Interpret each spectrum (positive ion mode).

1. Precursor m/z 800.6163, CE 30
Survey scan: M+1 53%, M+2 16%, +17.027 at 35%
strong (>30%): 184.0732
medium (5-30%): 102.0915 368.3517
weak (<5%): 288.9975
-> The ion is C45H87NO8P+. Likely class: Glycerophospholipids. Observed at 924 s.
Peak formulas, by exact mass: 102.0915 = C5H12NO+; 184.0732 = C5H15NO4P+; 368.3517 = C23H46NO2+

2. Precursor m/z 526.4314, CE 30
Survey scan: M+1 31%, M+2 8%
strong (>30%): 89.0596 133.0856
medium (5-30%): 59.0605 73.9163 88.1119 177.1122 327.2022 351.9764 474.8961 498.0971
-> Ion C27H60NO8+, likely [M+NH4]+ of C27H56O8; structure open. Likely class: Organooxygen compounds. Observed at 933 s.
Structure candidates for C27H56O8 [M+NH4]+, most likely first: CCCCCCCCCCCCCOCCOCCOCCOCCOCCOCCOCCO, p=19%; CCCCCCCCCCCC(C)OCCOCCOCCOCCOCCOCCOCCO (in silico), p=10%; none of these, p=71%

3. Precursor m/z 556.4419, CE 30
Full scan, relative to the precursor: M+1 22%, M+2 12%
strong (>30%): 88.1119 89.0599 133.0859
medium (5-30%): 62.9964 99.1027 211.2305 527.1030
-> The ion is C28H62NO9+. Likely class: Organooxygen compounds. Observed at 927 s.
Peak formulas, by exact mass: 89.0599 = C4H9O2+; 133.0859 = C6H13O3+

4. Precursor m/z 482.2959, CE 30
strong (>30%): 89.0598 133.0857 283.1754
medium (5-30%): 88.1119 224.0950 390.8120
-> The ion is C22H44NO10+. Observed at 932 s.
Peak formulas, by exact mass: 88.1119 = C5H14N+; 89.0598 = C4H9O2+; 133.0857 = C6H13O3+; 283.1754 = C12H27O7+

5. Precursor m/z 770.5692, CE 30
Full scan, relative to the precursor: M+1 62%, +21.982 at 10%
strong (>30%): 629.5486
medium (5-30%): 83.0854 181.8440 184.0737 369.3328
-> The ion is C43H81NO8P+. Observed at 928 s.
Peak formulas, by exact mass: 83.0854 = C6H11+; 184.0737 = C5H15NO4P+; 629.5486 = C41H73O4+

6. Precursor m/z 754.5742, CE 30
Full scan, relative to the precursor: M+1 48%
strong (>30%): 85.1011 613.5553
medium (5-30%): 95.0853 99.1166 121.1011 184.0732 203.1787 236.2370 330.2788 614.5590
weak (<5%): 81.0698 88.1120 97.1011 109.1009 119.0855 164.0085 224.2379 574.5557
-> The ion is C43H81NO7P+. Likely class: Glycerophospholipids. Observed at 934 s.
Peak formulas, by exact mass: 81.0698 = C6H9+; 85.1011 = C6H13+; 88.1120 = C5H14N+; 95.0853 = C7H11+; 97.1011 = C7H13+; 99.1166 = C7H15+; 119.0855 = C9H11+; 121.1011 = C9H13+; 184.0732 = C5H15NO4P+; 203.1787 = C15H23+; 236.2370 = C16H30N+; 330.2788 = C22H36NO+; 574.5557 = C38H72NO2+; 613.5553 = C41H73O3+

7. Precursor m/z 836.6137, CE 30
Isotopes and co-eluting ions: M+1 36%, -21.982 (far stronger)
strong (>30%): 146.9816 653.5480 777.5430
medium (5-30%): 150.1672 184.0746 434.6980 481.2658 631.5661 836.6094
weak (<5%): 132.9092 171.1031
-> [M+Na]+ of PC 38:2, C46H88NO8P. This ion alone may not settle the call. Observed at 931 s.
Peak formulas, by exact mass: 146.9816 = C2H5NaO4P+; 184.0746 = C12H10NO+; 631.5661 = C41H75O4+; 836.6094 = C46H88NNaO8P+ (precursor)

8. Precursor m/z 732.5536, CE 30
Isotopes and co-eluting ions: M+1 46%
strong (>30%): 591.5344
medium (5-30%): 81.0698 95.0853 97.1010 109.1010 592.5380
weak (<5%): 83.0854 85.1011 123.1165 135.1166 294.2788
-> Fragments are those of a phosphatidylethanolamine. Mass fits PE 35:1, C40H78NO8P, as [M+H]+. Observed at 923 s.
Peak formulas, by exact mass: 81.0698 = C6H9+; 83.0854 = C6H11+; 95.0853 = C7H11+; 97.1010 = C7H13+; 109.1010 = C8H13+; 591.5344 = C38H71O4+

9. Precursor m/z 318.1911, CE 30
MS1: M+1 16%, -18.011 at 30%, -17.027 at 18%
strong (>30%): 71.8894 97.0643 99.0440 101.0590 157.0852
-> The ion is C15H28NO6+. Observed at 923 s.
Peak formulas, by exact mass: 97.0643 = C6H9O+; 99.0440 = C5H7O2+; 101.0590 = C5H9O2+; 157.0852 = C8H13O3+

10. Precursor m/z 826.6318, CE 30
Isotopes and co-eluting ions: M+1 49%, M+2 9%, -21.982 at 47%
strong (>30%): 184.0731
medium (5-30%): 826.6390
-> The ion is C47H89NO8P+. Likely class: Glycerophospholipids. Observed at 927 s.
Peak formulas, by exact mass: 184.0731 = C5H15NO4P+; 826.6390 = C47H89NO8P+ (precursor)

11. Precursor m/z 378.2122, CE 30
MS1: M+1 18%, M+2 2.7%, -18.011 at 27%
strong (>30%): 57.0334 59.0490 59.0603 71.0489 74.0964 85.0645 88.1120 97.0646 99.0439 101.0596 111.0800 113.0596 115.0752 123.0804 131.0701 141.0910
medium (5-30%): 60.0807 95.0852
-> The ion is C17H32NO8+. Observed at 928 s.
Peak formulas, by exact mass: 57.0334 = C3H5O+; 59.0490 = C3H7O+; 71.0489 = C4H7O+; 85.0645 = C5H9O+; 95.0852 = C7H11+; 97.0646 = C6H9O+; 99.0439 = C5H7O2+; 101.0596 = C5H9O2+; 111.0800 = C7H11O+; 113.0596 = C6H9O2+; 115.0752 = C6H11O2+; 123.0804 = C8H11O+; 131.0701 = C6H11O3+; 141.0910 = C8H13O2+

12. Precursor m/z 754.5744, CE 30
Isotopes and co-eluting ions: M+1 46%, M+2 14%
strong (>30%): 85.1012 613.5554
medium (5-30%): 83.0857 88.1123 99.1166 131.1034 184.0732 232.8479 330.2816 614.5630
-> The ion is C43H81NO7P+. Likely class: Glycerophospholipids. Observed at 928 s.
Peak formulas, by exact mass: 83.0857 = C6H11+; 85.1012 = C6H13+; 88.1123 = C5H14N+; 99.1166 = C7H15+; 184.0732 = C5H15NO4P+; 613.5554 = C41H73O3+; 614.5630 = C37H77NO3P+

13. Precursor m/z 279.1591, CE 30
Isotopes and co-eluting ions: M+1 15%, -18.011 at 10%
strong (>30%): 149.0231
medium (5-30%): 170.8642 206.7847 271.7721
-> The ion is C16H23O4+. Likely class: Benzene and substituted derivatives. Observed at 931 s.
Peak formulas, by exact mass: 149.0231 = C8H5O3+
Structure candidates for C16H22O4 [M+H]+, most likely first: Dibutyl phthalate, CCCCOC(=O)c1ccccc1C(=O)OCCCC, p=26%; Diisobutyl phthalate, CC(C)COC(=O)c1ccccc1C(=O)OCC(C)C, p=5%; Octyl hydrogen phthalate, CCCCCCCCOC(=O)c1ccccc1C(=O)O, p=5%; none of these, p=64%

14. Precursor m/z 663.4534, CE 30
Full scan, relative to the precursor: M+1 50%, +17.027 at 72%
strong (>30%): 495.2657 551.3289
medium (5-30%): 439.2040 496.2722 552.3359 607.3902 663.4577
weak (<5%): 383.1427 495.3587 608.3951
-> C42H63O4P, seen as [M+H]+. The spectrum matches Tris(2,4-di-tert-butylphenyl)phosphate, CC(C)(C)c1ccc(OP(=O)(Oc2ccc(C(C)(C)C)cc2C(C)(C)C)Oc2ccc(C(C)(C)C)cc2C(C)(C)C)c(C(C)(C)C)c1 (MSI level 2). (Organic acids and derivatives > Organic phosphoric acids and derivatives). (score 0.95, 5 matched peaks). Observed at 925 s.
Peak formulas, by exact mass: 495.2657 = C30H40O4P+; 551.3289 = C34H48O4P+; 607.3902 = C38H56O4P+; 663.4577 = C42H64O4P+ (precursor)

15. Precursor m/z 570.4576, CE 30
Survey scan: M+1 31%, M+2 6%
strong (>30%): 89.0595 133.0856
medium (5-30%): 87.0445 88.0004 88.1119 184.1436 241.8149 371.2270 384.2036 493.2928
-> Ion C29H64NO9+, likely [M+NH4]+ of C29H60O9; structure open. Likely class: Organooxygen compounds. Observed at 928 s.
Peak formulas, by exact mass: 87.0445 = C4H7O2+; 89.0595 = C4H9O2+; 133.0856 = C6H13O3+; 371.2270 = C16H35O9+
Structure candidates for C29H60O9 [M+NH4]+, most likely first: CCCCCCCCCCCC(C)OCCOCCOCCOCCOCCOCCOCCOCCO, p=26%; CCCCCCCCCCCCCOCCOCCOCCOCCOCCOCCOCCOCCO, p=14%; CCCCCCCCCCC(CC)OCCOCCOCCOCCOCCOCCOCCOCCO (in silico), p=4%; CCCCCCC(CCCCCC)OCCOCCOCCOCCOCCOCCOCCOCCO (in silico), p=3%; none of these, p=53%

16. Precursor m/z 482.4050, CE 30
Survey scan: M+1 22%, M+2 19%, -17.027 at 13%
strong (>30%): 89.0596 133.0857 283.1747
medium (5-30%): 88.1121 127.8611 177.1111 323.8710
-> The ion is C25H56NO7+. Likely class: Organooxygen compounds. Observed at 930 s.
Peak formulas, by exact mass: 283.1747 = C12H27O7+

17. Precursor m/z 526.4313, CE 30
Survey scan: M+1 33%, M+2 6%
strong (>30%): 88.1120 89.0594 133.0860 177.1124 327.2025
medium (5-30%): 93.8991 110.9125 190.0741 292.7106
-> The ion is C27H60NO8+. Likely class: Organooxygen compounds. Observed at 927 s.

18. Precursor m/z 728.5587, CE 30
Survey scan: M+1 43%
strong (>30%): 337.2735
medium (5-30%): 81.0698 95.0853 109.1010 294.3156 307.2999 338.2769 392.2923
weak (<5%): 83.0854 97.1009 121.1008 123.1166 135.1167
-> The ion is C41H79NO7P+. Likely class: Glycerophospholipids. Observed at 932 s.
Peak formulas, by exact mass: 81.0698 = C6H9+; 83.0854 = C6H11+; 95.0853 = C7H11+; 109.1010 = C8H13+; 121.1008 = C9H13+; 294.3156 = C20H40N+; 307.2999 = C21H39O+; 337.2735 = C21H37O3+; 392.2923 = C20H43NO4P+

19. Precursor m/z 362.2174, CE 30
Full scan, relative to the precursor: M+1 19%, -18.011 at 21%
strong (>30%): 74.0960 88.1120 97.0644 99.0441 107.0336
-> Best ion formula, uncertain: C17H32NO7+. Observed at 933 s.
Peak formulas, by exact mass: 97.0644 = C6H9O+; 99.0441 = C5H7O2+; 107.0336 = C3H7O4+

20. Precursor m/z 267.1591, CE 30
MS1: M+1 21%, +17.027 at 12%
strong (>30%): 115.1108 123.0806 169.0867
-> The ion is C15H23O4+. Observed at 926 s.
Peak formulas, by exact mass: 115.1108 = C7H15O+; 123.0806 = C8H11O+

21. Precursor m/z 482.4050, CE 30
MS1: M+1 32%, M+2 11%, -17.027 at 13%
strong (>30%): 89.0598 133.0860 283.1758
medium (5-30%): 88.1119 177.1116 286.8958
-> The ion is C25H56NO7+. Likely class: Organooxygen compounds. Observed at 924 s.

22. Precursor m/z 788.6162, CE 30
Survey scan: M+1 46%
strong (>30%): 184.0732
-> Ion C44H87NO8P+, likely [M+H]+ of C44H86NO8P; structure open. Observed at 931 s.
Peak formulas, by exact mass: 184.0732 = C5H15NO4P+

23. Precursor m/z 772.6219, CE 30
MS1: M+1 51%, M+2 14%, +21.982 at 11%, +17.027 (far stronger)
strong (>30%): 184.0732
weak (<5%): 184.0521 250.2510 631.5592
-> Lipid: PC O-36:2 (C44H86NO7P, [M+H]+). Observed at 925 s.
Peak formulas, by exact mass: 184.0732 = C5H15NO4P+

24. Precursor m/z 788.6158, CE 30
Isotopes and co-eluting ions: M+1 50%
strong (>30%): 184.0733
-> Ion C44H87NO8P+, likely [M+H]+ of C44H86NO8P; structure open. Likely class: Glycerophospholipids. Observed at 925 s.
Peak formulas, by exact mass: 184.0733 = C5H15NO4P+

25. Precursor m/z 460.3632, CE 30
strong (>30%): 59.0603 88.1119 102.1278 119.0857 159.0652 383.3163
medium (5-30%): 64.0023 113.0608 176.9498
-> The ion is C25H50NO6+. Likely class: Glycerolipids. Observed at 930 s.
Peak formulas, by exact mass: 119.0857 = C9H11+; 159.0652 = C7H11O4+

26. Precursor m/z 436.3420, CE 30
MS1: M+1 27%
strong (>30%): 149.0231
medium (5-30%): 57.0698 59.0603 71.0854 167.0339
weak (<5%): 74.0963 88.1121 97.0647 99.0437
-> Ion C26H46NO4+, likely [M+NH4]+ of C26H42O4; structure open. Likely class: Benzene and substituted derivatives. Observed at 929 s.
Peak formulas, by exact mass: 57.0698 = C4H9+; 71.0854 = C5H11+; 99.0437 = C5H7O2+; 149.0231 = C8H5O3+; 167.0339 = C8H7O4+

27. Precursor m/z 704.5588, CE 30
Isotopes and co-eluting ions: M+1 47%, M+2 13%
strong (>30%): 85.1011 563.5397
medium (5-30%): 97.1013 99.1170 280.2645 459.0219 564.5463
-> The ion is C39H79NO7P+. Likely class: Glycerophospholipids. Observed at 931 s.
Peak formulas, by exact mass: 85.1011 = C6H13+; 97.1013 = C7H13+; 99.1170 = C7H15+; 563.5397 = C37H71O3+

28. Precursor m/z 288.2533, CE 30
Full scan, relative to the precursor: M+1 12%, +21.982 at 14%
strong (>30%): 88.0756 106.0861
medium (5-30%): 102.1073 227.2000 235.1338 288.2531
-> [M+H]+ of C16H33NO3: Lauryl diethanolamide, CCCCCCCCCCCC(=O)N(CCO)CCO, or an isomer much like it. Likely class: Fatty Acyls. Observed at 928 s.
Peak formulas, by exact mass: 88.0756 = C4H10NO+; 106.0861 = C4H12NO2+; 227.2000 = C14H27O2+; 288.2531 = C16H34NO3+ (precursor)
Structure candidates for C16H33NO3 [M+H]+, most likely first: Lauryl diethanolamide, CCCCCCCCCCCC(=O)N(CCO)CCO, p=16%; none of these, p=84%

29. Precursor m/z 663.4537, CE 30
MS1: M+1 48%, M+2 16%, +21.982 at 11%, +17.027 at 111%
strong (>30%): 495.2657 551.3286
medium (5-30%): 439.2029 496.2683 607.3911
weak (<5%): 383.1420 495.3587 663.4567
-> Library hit: Tris(2,4-di-tert-butylphenyl)phosphate; C42H63O4P; [M+H]+; CC(C)(C)c1ccc(OP(=O)(Oc2ccc(C(C)(C)C)cc2C(C)(C)C)Oc2ccc(C(C)(C)C)cc2C(C)(C)C)c(C(C)(C)C)c1. Belongs to Organic acids and derivatives > Organic phosphoric acids and derivatives. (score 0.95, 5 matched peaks). Observed at 931 s.
Peak formulas, by exact mass: 439.2029 = C26H32O4P+; 495.2657 = C30H40O4P+; 551.3286 = C34H48O4P+; 607.3911 = C38H56O4P+; 663.4567 = C42H64O4P+ (precursor)

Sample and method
Sample origin: Caenorhabditis elegans
MS platform: Thermo Orbitrap ID-X Tribrid
Sample: time: day 1 adult; method: positive mode lipidomics, C18; material: whole worms (day 1 adults); genotype: osm-8(dr170) mutant; medium: NGM plates with OP50, 51 mM NaCl; chromatography: Reversed phase; Thermo Accucore Vanquish C18+ UHPLC (100 x 2.1mm, 1.5um)
Study: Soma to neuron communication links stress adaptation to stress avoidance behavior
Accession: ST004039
